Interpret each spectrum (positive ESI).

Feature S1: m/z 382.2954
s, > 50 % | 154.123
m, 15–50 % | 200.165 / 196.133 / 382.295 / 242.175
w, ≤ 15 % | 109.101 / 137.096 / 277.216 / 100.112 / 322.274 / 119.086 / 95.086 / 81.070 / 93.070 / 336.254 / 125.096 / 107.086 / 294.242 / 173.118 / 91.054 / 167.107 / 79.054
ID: The ion is C22H40NO4+. tR 12.8 min.
Peak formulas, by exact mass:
  81.070 C6H9+
  93.070 C7H9+
  95.086 C7H11+
  100.112 C6H14N+
  109.101 C8H13+
  119.086 C9H11+
  125.096 C8H13O+
  137.096 C9H13O+
  154.123 C9H16NO+
  196.133 C11H18NO2+ loss of C11H22O2
  200.165 C11H22NO2+ loss of C11H18O2
  242.175 C13H24NO3+ loss of C9H16O
  277.216 C18H29O2+ loss of C4H11NO2
  322.274 C20H36NO2+ loss of C2H4O2
  336.254 C20H34NO3+ loss of C2H6O
  382.295 C22H40NO4+ precursor

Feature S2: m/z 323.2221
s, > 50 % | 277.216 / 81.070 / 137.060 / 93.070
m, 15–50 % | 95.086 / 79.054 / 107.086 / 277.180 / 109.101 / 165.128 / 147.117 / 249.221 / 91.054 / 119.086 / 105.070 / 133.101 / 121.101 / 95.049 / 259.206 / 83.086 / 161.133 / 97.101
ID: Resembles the [M+H]+ spectrum of FA 18:3;O (m/z 295.2268); the precursor differs by +CO. (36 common, 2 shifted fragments) Ion C19H31O4+, neutral C19H30O4. Treat the relationship as a lead only. tR 13.0 min.
Peak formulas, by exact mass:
  79.054 C6H7+
  81.070 C6H9+
  83.086 C6H11+
  91.054 C7H7+
  93.070 C7H9+
  95.049 C6H7O+
  95.086 C7H11+
  97.101 C7H13+
  105.070 C8H9+
  107.086 C8H11+
  109.101 C8H13+
  119.086 C9H11+
  121.101 C9H13+
  133.101 C10H13+ loss of C9H18O4
  137.060 C8H9O2+ loss of C11H22O2
  147.117 C11H15+ loss of C8H16O4
  161.133 C12H17+ loss of C7H14O4
  165.128 C11H17O+ loss of C8H14O3
  249.221 C17H29O+ loss of C2H2O3
  259.206 C18H27O+ loss of CH2O2 + H2O
  277.216 C18H29O2+ loss of CH2O2

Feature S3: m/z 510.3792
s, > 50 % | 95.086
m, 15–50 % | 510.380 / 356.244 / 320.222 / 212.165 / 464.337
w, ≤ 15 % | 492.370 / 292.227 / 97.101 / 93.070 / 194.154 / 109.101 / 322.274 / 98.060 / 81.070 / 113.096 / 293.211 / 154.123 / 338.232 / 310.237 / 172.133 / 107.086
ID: The ion is C29H52NO6+. tR 12.7 min.
Peak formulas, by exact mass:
  81.070 C6H9+
  93.070 C7H9+
  95.086 C7H11+
  97.101 C7H13+
  98.060 C5H8NO+
  109.101 C8H13+
  113.096 C7H13O+
  154.123 C9H16NO+
  194.154 C12H20NO+
  212.165 C12H22NO2+
  292.227 C18H30NO2+
  293.211 C18H29O3+
  310.237 C18H32NO3+
  320.222 C19H30NO3+ loss of C10H22O3
  322.274 C20H36NO2+ loss of C9H16O4
  338.232 C19H32NO4+ loss of C10H20O2
  356.244 C19H34NO5+ loss of C10H18O
  464.337 C27H46NO5+ loss of C2H6O
  492.370 C29H50NO5+ loss of H2O
  510.380 C29H52NO6+ precursor

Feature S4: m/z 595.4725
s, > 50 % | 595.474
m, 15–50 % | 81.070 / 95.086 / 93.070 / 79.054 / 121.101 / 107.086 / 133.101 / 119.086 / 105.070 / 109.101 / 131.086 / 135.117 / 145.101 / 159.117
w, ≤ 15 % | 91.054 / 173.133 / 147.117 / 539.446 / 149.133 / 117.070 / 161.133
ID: The ion is C39H63O4+. tR 13.1 min.
Peak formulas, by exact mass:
  79.054 C6H7+
  81.070 C6H9+
  91.054 C7H7+
  93.070 C7H9+
  95.086 C7H11+
  105.070 C8H9+
  107.086 C8H11+
  109.101 C8H13+
  117.070 C9H9+
  119.086 C9H11+
  121.101 C9H13+
  131.086 C10H11+
  133.101 C10H13+
  135.117 C10H15+
  145.101 C11H13+
  147.117 C11H15+
  149.133 C11H17+
  159.117 C12H15+
  161.133 C12H17+
  173.133 C13H17+
  539.446 C36H59O3+ loss of C3H4O
  595.474 C39H63O4+ precursor

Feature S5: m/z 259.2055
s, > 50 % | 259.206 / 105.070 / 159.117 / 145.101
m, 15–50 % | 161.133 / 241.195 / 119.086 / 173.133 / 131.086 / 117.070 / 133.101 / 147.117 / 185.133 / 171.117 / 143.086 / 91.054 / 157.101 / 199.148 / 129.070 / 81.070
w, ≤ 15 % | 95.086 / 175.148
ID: The ion is C18H27O+. Class: Fatty Acyls. tR 12.8 min.
Peak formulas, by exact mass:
  81.070 C6H9+ loss of C12H18O
  91.054 C7H7+ loss of C11H20O
  95.086 C7H11+ loss of C11H16O
  105.070 C8H9+ loss of C10H18O
  117.070 C9H9+ loss of C9H18O
  119.086 C9H11+ loss of C9H16O
  129.070 C10H9+ loss of C8H18O
  131.086 C10H11+ loss of C8H16O
  133.101 C10H13+ loss of C8H14O
  143.086 C11H11+ loss of C7H16O
  145.101 C11H13+ loss of C7H14O
  147.117 C11H15+ loss of C7H12O
  157.101 C12H13+ loss of C6H14O
  159.117 C12H15+ loss of C6H12O
  161.133 C12H17+ loss of C6H10O
  171.117 C13H15+ loss of C5H12O
  173.133 C13H17+ loss of C5H10O
  175.148 C13H19+ loss of C5H8O
  185.133 C14H17+ loss of C4H10O
  199.148 C15H19+ loss of C3H8O
  241.195 C18H25+ loss of H2O
  259.206 C18H27O+ precursor

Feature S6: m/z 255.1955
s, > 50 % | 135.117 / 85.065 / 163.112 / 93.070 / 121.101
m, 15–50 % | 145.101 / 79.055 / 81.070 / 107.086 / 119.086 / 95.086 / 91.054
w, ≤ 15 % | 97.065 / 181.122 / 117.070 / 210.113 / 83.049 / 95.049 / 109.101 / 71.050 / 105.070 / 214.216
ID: The ion is C15H27O3+. tR 13.1 min.
Peak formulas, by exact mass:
  71.050 C4H7O+ loss of C11H20O2
  79.055 C6H7+ loss of C9H20O3
  81.070 C6H9+ loss of C9H18O3
  83.049 C5H7O+ loss of C10H20O2
  85.065 C5H9O+ loss of C10H18O2
  91.054 C7H7+ loss of C8H20O3
  93.070 C7H9+ loss of C8H18O3
  95.049 C6H7O+ loss of C9H20O2
  95.086 C7H11+ loss of C8H16O3
  97.065 C6H9O+ loss of C9H18O2
  105.070 C8H9+ loss of C7H18O3
  107.086 C8H11+ loss of C7H16O3
  109.101 C8H13+ loss of C7H14O3
  117.070 C9H9+ loss of C6H18O3
  119.086 C9H11+ loss of C6H16O3
  121.101 C9H13+ loss of C6H14O3
  135.117 C10H15+ loss of C5H12O3
  181.122 C11H17O2+ loss of C4H10O

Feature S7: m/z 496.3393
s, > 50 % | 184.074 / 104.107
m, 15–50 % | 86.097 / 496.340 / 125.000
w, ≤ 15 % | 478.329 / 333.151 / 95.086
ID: [M+H]+ of LPC 16:0, C24H50NO7P (rule-based lipid annotation). The spectrum gives chain length, not branching or attachment site. tR 12.9 min.
Peak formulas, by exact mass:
  86.097 C5H12N+
  104.107 C5H14NO+
  125.000 C2H6O4P+
  184.074 C5H15NO4P+
  478.329 C24H49NO6P+ loss of H2O
  496.340 C24H51NO7P+ precursor

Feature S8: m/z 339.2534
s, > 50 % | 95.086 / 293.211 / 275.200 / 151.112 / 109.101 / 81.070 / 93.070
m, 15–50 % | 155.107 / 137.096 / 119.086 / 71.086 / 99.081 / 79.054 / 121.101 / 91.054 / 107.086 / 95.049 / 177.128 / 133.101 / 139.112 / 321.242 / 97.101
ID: C20H35O4+; most likely C20H34O4 as [M+H]+. No structure assigned. tR 12.7 min.
Peak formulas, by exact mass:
  71.086 C5H11+
  79.054 C6H7+
  81.070 C6H9+
  91.054 C7H7+
  93.070 C7H9+
  95.049 C6H7O+
  95.086 C7H11+
  97.101 C7H13+
  99.081 C6H11O+
  107.086 C8H11+
  109.101 C8H13+
  119.086 C9H11+
  121.101 C9H13+
  133.101 C10H13+
  137.096 C9H13O+
  139.112 C9H15O+
  151.112 C10H15O+ loss of C10H20O3
  155.107 C9H15O2+ loss of C11H20O2
  177.128 C12H17O+ loss of C8H18O3
  275.200 C18H27O2+ loss of C2H8O2
  293.211 C18H29O3+ loss of C2H6O
  321.242 C20H33O3+ loss of H2O

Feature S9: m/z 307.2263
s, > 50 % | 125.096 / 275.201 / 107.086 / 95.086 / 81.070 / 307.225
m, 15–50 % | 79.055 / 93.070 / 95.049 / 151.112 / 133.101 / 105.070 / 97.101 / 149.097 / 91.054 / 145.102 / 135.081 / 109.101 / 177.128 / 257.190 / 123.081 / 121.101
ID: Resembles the [M+H-2H2O]+ spectrum of FA 18:2;O3 (m/z 293.2111); the precursor differs by +CH2. (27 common, 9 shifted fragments) Ion formula C19H31O3+. Suggests one more CH2 (methylated form or homolog). The formula is firmer than the structure. tR 13.0 min.
Peak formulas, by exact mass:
  79.055 C6H7+
  81.070 C6H9+
  91.054 C7H7+
  93.070 C7H9+
  95.049 C6H7O+
  95.086 C7H11+
  97.101 C7H13+
  105.070 C8H9+
  107.086 C8H11+
  109.101 C8H13+ loss of C11H18O3
  121.101 C9H13+ loss of C10H18O3
  123.081 C8H11O+ loss of C11H20O2
  125.096 C8H13O+ loss of C11H18O2
  133.101 C10H13+ loss of C9H18O3
  135.081 C9H11O+ loss of C10H20O2
  145.102 C11H13+ loss of C8H18O3
  149.097 C10H13O+ loss of C9H18O2
  151.112 C10H15O+ loss of C9H16O2
  177.128 C12H17O+ loss of C7H14O2
  257.190 C18H25O+ loss of CH6O2
  275.201 C18H27O2+ loss of CH4O
  307.225 C19H31O3+ precursor

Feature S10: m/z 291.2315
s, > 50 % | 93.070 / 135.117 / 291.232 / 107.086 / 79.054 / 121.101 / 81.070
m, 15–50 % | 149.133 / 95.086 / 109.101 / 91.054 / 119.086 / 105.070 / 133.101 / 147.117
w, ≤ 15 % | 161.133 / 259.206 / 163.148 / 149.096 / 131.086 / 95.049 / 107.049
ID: The ion is C19H31O2+. tR 12.9 min.
Peak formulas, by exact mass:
  79.054 C6H7+
  81.070 C6H9+
  91.054 C7H7+
  93.070 C7H9+ loss of C12H22O2
  95.049 C6H7O+ loss of C13H24O
  95.086 C7H11+ loss of C12H20O2
  105.070 C8H9+ loss of C11H22O2
  107.049 C7H7O+ loss of C12H24O
  107.086 C8H11+ loss of C11H20O2
  109.101 C8H13+ loss of C11H18O2
  119.086 C9H11+ loss of C10H20O2
  121.101 C9H13+ loss of C10H18O2
  131.086 C10H11+ loss of C9H20O2
  133.101 C10H13+ loss of C9H18O2
  135.117 C10H15+ loss of C9H16O2
  147.117 C11H15+ loss of C8H16O2
  149.096 C10H13O+ loss of C9H18O
  149.133 C11H17+ loss of C8H14O2
  161.133 C12H17+ loss of C7H14O2
  163.148 C12H19+ loss of C7H12O2
  259.206 C18H27O+ loss of CH4O
  291.232 C19H31O2+ precursor

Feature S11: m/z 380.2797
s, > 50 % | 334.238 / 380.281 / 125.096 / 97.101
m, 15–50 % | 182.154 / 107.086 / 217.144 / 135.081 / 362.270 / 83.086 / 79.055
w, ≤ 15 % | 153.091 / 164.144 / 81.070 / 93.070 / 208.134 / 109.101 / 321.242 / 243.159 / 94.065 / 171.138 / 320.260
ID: C22H38NO4+; most likely C22H37NO4 as [M+H]+. No structure assigned. Class: Fatty Acyls. tR 13.0 min.
Peak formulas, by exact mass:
  79.055 C6H7+
  81.070 C6H9+
  83.086 C6H11+
  93.070 C7H9+
  94.065 C6H8N+
  97.101 C7H13+
  107.086 C8H11+
  109.101 C8H13+
  125.096 C8H13O+
  135.081 C9H11O+
  153.091 C9H13O2+
  164.144 C11H18N+
  171.138 C10H19O2+
  182.154 C11H20NO+ loss of C11H18O3
  208.134 C12H18NO2+ loss of C10H20O2
  217.144 C11H21O4+ loss of C11H17N
  243.159 C13H23O4+ loss of C9H15N
  320.260 C20H34NO2+ loss of C2H4O2
  321.242 C20H33O3+ loss of C2H5NO
  334.238 C20H32NO3+ loss of C2H6O
  362.270 C22H36NO3+ loss of H2O
  380.281 C22H38NO4+ precursor

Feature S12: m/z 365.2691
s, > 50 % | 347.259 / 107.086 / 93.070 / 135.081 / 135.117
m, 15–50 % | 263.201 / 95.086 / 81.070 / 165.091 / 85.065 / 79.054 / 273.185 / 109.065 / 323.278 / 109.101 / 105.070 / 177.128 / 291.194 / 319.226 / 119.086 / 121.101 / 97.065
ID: The ion is C22H37O4+. tR 12.8 min.
Peak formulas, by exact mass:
  79.054 C6H7+
  81.070 C6H9+
  85.065 C5H9O+
  93.070 C7H9+
  95.086 C7H11+
  97.065 C6H9O+
  105.070 C8H9+
  107.086 C8H11+
  109.065 C7H9O+
  109.101 C8H13+
  119.086 C9H11+
  121.101 C9H13+
  135.081 C9H11O+
  135.117 C10H15+
  165.091 C10H13O2+
  177.128 C12H17O+ loss of C10H20O3
  263.201 C17H27O2+ loss of C5H10O2
  319.226 C20H31O3+ loss of C2H6O
  347.259 C22H35O3+ loss of H2O

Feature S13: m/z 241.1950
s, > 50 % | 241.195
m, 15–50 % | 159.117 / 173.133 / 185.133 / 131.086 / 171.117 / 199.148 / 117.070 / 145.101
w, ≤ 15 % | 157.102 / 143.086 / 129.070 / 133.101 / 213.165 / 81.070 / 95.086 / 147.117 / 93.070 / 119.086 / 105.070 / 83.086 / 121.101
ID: The ion is C18H25+. tR 13.2 min.
Peak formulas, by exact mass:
  81.070 C6H9+ loss of C12H16
  83.086 C6H11+ loss of C12H14
  93.070 C7H9+ loss of C11H16
  95.086 C7H11+ loss of C11H14
  105.070 C8H9+ loss of C10H16
  117.070 C9H9+ loss of C9H16
  119.086 C9H11+ loss of C9H14
  121.101 C9H13+ loss of C9H12
  129.070 C10H9+ loss of C8H16
  131.086 C10H11+ loss of C8H14
  133.101 C10H13+ loss of C8H12
  143.086 C11H11+ loss of C7H14
  145.101 C11H13+ loss of C7H12
  147.117 C11H15+ loss of C7H10
  157.102 C12H13+ loss of C6H12
  159.117 C12H15+ loss of C6H10
  171.117 C13H15+ loss of C5H10
  173.133 C13H17+ loss of C5H8
  185.133 C14H17+ loss of C4H8
  199.148 C15H19+ loss of C3H6
  213.165 C16H21+ loss of C2H4
  241.195 C18H25+ precursor

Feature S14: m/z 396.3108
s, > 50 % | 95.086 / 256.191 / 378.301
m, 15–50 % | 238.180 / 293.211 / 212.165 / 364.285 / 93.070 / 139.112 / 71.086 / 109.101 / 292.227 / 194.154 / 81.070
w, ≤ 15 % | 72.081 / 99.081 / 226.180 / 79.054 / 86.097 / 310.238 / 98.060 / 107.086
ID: No confident match or formula. tR 12.9 min.

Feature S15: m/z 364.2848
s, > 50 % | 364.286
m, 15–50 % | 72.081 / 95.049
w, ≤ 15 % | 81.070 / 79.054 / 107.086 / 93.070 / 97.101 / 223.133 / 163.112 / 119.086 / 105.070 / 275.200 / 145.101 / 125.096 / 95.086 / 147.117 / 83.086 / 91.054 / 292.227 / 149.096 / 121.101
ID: The ion is C22H38NO3+. tR 13.0 min.
Peak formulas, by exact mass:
  72.081 C4H10N+
  79.054 C6H7+
  81.070 C6H9+
  83.086 C6H11+
  91.054 C7H7+
  93.070 C7H9+
  95.049 C6H7O+
  95.086 C7H11+
  97.101 C7H13+
  105.070 C8H9+
  107.086 C8H11+
  119.086 C9H11+
  121.101 C9H13+
  125.096 C8H13O+
  145.101 C11H13+
  147.117 C11H15+
  149.096 C10H13O+
  163.112 C11H15O+
  223.133 C13H19O3+ loss of C9H19N
  275.200 C18H27O2+ loss of C4H11NO
  292.227 C18H30NO2+ loss of C4H8O
  364.286 C22H38NO3+ precursor

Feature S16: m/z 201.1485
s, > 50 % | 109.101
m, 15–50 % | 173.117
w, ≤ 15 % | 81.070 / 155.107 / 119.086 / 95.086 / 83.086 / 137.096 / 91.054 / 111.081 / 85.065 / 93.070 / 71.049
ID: The ion is C11H21O3+. Class: Fatty Acyls. tR 12.9 min.
Peak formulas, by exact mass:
  81.070 C6H9+ loss of C5H12O3
  83.086 C6H11+ loss of C5H10O3
  91.054 C7H7+ loss of C4H14O3
  95.086 C7H11+ loss of C4H10O3
  109.101 C8H13+ loss of C3H8O3
  111.081 C7H11O+ loss of C4H10O2
  119.086 C9H11+ loss of C2H10O3
  137.096 C9H13O+ loss of C2H8O2
  155.107 C9H15O2+ loss of C2H6O
  173.117 C9H17O3+ loss of C2H4

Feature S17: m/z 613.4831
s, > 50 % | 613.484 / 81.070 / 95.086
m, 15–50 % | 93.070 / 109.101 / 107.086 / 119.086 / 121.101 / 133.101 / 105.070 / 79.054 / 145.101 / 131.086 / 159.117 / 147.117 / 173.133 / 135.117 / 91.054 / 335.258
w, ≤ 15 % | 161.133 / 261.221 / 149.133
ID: C39H65O5+; most likely C39H64O5 as [M+H]+. No structure assigned. tR 12.8 min.
Peak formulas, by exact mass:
  79.054 C6H7+
  81.070 C6H9+
  91.054 C7H7+
  93.070 C7H9+
  95.086 C7H11+
  105.070 C8H9+
  107.086 C8H11+
  109.101 C8H13+
  119.086 C9H11+
  121.101 C9H13+
  131.086 C10H11+
  133.101 C10H13+
  135.117 C10H15+
  145.101 C11H13+
  147.117 C11H15+
  149.133 C11H17+
  159.117 C12H15+
  161.133 C12H17+
  173.133 C13H17+
  261.221 C18H29O+
  335.258 C21H35O3+
  613.484 C39H65O5+ precursor

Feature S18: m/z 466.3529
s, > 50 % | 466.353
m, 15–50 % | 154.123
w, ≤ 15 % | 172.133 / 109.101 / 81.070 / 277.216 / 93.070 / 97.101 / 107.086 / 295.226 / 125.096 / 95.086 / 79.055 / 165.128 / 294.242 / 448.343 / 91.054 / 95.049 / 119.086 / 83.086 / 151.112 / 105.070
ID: Best ion formula, uncertain: C27H48NO5+. tR 13.0 min.
Peak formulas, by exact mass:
  79.055 C6H7+
  81.070 C6H9+
  83.086 C6H11+
  91.054 C7H7+
  93.070 C7H9+
  95.049 C6H7O+
  95.086 C7H11+
  97.101 C7H13+
  105.070 C8H9+
  107.086 C8H11+
  109.101 C8H13+
  119.086 C9H11+
  125.096 C8H13O+
  151.112 C10H15O+
  154.123 C9H16NO+
  165.128 C11H17O+
  172.133 C9H18NO2+
  277.216 C18H29O2+ loss of C9H19NO3
  294.242 C18H32NO2+ loss of C9H16O3
  295.226 C18H31O3+ loss of C9H17NO2
  448.343 C27H46NO4+ loss of H2O
  466.353 C27H48NO5+ precursor

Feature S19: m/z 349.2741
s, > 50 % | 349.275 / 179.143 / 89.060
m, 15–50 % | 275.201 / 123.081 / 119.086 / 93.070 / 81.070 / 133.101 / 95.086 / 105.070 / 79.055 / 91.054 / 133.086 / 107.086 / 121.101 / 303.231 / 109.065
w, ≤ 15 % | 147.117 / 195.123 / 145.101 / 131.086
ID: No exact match. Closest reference: FA 18:2;O3 ([M+H-2H2O]+ 293.2111), shifted by +56.0626 (+C4H8). (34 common, 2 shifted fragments) Ion formula C22H37O3+. The formula is firmer than the structure. tR 12.9 min.
Peak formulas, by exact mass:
  79.055 C6H7+
  81.070 C6H9+
  91.054 C7H7+
  93.070 C7H9+
  95.086 C7H11+
  105.070 C8H9+
  107.086 C8H11+
  109.065 C7H9O+
  119.086 C9H11+
  121.101 C9H13+
  123.081 C8H11O+
  131.086 C10H11+
  133.101 C10H13+
  145.101 C11H13+
  147.117 C11H15+
  179.143 C12H19O+ loss of C10H18O2
  275.201 C18H27O2+ loss of C4H10O
  349.275 C22H37O3+ precursor

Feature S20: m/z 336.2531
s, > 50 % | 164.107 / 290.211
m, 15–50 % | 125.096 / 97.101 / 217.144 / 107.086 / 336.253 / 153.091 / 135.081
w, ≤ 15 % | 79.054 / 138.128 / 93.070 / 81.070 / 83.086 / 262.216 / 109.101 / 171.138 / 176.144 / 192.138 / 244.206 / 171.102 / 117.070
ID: C20H34NO3+; most likely C20H33NO3 as [M+H]+. No structure assigned. tR 13.3 min.
Peak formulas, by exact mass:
  79.054 C6H7+
  81.070 C6H9+
  83.086 C6H11+
  93.070 C7H9+
  97.101 C7H13+
  107.086 C8H11+
  109.101 C8H13+
  125.096 C8H13O+
  135.081 C9H11O+
  138.128 C9H16N+ loss of C11H18O3
  153.091 C9H13O2+ loss of C11H21NO
  164.107 C10H14NO+ loss of C10H20O2
  171.138 C10H19O2+ loss of C10H15NO
  176.144 C12H18N+ loss of C8H16O3
  262.216 C17H28NO+ loss of C3H6O2
  290.211 C18H28NO2+ loss of C2H6O
  336.253 C20H34NO3+ precursor

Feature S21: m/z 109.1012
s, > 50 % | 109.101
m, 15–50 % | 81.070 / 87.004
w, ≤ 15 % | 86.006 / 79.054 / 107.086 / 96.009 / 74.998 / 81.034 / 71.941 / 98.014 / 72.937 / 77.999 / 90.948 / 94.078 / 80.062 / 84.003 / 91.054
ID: The ion is C8H13+. tR 12.9 min.
Peak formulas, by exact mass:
  79.054 C6H7+ loss of C2H6
  81.070 C6H9+ loss of C2H4
  109.101 C8H13+ precursor

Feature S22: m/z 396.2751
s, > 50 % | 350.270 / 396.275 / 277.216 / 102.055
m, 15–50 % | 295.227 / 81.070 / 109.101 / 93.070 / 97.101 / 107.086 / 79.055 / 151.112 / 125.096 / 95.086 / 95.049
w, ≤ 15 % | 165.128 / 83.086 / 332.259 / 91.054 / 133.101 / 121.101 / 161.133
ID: The ion is C22H38NO5+. tR 13.2 min.
Peak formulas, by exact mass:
  79.055 C6H7+
  81.070 C6H9+
  83.086 C6H11+
  91.054 C7H7+
  93.070 C7H9+
  95.049 C6H7O+
  95.086 C7H11+
  97.101 C7H13+
  102.055 C4H8NO2+
  107.086 C8H11+
  109.101 C8H13+
  121.101 C9H13+
  125.096 C8H13O+
  133.101 C10H13+
  151.112 C10H15O+
  161.133 C12H17+
  165.128 C11H17O+
  277.216 C18H29O2+ loss of C4H9NO3
  295.227 C18H31O3+ loss of C4H7NO2
  332.259 C21H34NO2+ loss of CH2O2 + H2O
  350.270 C21H36NO3+ loss of CH2O2
  396.275 C22H38NO5+ precursor

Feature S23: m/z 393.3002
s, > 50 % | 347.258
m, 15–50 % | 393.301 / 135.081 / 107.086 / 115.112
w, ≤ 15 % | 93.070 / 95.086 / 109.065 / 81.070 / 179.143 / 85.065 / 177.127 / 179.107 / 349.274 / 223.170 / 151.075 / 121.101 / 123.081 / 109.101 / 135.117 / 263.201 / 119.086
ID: Best ion formula, uncertain: C24H41O4+. tR 12.8 min.
Peak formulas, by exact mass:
  81.070 C6H9+
  85.065 C5H9O+
  93.070 C7H9+
  95.086 C7H11+
  107.086 C8H11+
  109.065 C7H9O+
  109.101 C8H13+
  115.112 C7H15O+
  119.086 C9H11+
  121.101 C9H13+
  123.081 C8H11O+
  135.081 C9H11O+
  135.117 C10H15+
  151.075 C9H11O2+
  177.127 C12H17O+
  179.107 C11H15O2+
  179.143 C12H19O+
  223.170 C14H23O2+ loss of C10H18O2
  263.201 C17H27O2+ loss of C7H14O2
  347.258 C22H35O3+ loss of C2H6O
  349.274 C22H37O3+ loss of C2H4O
  393.301 C24H41O4+ precursor

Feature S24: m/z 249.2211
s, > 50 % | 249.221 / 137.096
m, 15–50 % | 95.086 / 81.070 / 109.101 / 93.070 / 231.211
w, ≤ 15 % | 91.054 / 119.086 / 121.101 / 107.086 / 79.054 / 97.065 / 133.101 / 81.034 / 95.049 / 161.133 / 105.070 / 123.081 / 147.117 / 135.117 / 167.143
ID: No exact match. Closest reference: b-Caryophyllene oxide, C=C1CCC2OC2(C)CCC2C1CC2(C)C ([M+H]+ 221.1900), shifted by +28.0313 (+C2H4). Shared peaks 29, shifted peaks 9. Formula C17H28O, [M+H]+. The formula is firmer than the structure. tR 12.9 min.
Peak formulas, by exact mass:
  79.054 C6H7+ loss of C11H22O
  81.070 C6H9+ loss of C11H20O
  91.054 C7H7+ loss of C10H22O
  93.070 C7H9+ loss of C10H20O
  95.049 C6H7O+ loss of C11H22
  95.086 C7H11+ loss of C10H18O
  97.065 C6H9O+ loss of C11H20
  105.070 C8H9+ loss of C9H20O
  107.086 C8H11+ loss of C9H18O
  109.101 C8H13+ loss of C9H16O
  119.086 C9H11+ loss of C8H18O
  121.101 C9H13+ loss of C8H16O
  123.081 C8H11O+ loss of C9H18
  133.101 C10H13+ loss of C7H16O
  135.117 C10H15+ loss of C7H14O
  137.096 C9H13O+ loss of C8H16
  147.117 C11H15+ loss of C6H14O
  161.133 C12H17+ loss of C5H12O
  167.143 C11H19O+ loss of C6H10
  231.211 C17H27+ loss of H2O
  249.221 C17H29O+ precursor

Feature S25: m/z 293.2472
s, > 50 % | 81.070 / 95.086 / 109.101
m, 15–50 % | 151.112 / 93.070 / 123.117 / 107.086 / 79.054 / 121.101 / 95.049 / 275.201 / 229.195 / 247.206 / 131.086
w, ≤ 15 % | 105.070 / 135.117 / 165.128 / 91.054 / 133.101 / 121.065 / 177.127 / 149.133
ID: The ion is C19H33O2+. tR 13.2 min.
Peak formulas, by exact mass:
  79.054 C6H7+
  81.070 C6H9+
  91.054 C7H7+
  93.070 C7H9+
  95.049 C6H7O+ loss of C13H26O
  95.086 C7H11+ loss of C12H22O2
  105.070 C8H9+ loss of C11H24O2
  107.086 C8H11+ loss of C11H22O2
  109.101 C8H13+ loss of C11H20O2
  121.065 C8H9O+ loss of C11H24O
  121.101 C9H13+ loss of C10H20O2
  123.117 C9H15+ loss of C10H18O2
  131.086 C10H11+ loss of C9H22O2
  133.101 C10H13+ loss of C9H20O2
  135.117 C10H15+ loss of C9H18O2
  149.133 C11H17+ loss of C8H16O2
  151.112 C10H15O+ loss of C9H18O
  165.128 C11H17O+ loss of C8H16O
  177.127 C12H17O+ loss of C7H16O
  229.195 C17H25+ loss of C2H8O2
  247.206 C17H27O+ loss of C2H6O

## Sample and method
Source: Solanum lycopersicum
Mass spectrometer: Q Exactive
Time: 48h
Extract: methanol-water (1:1)
Material: Seedling
Method: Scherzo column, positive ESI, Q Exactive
Title: Tomato Endophyte Positive Mode
Tags: Tomato, Endophyte
Accession: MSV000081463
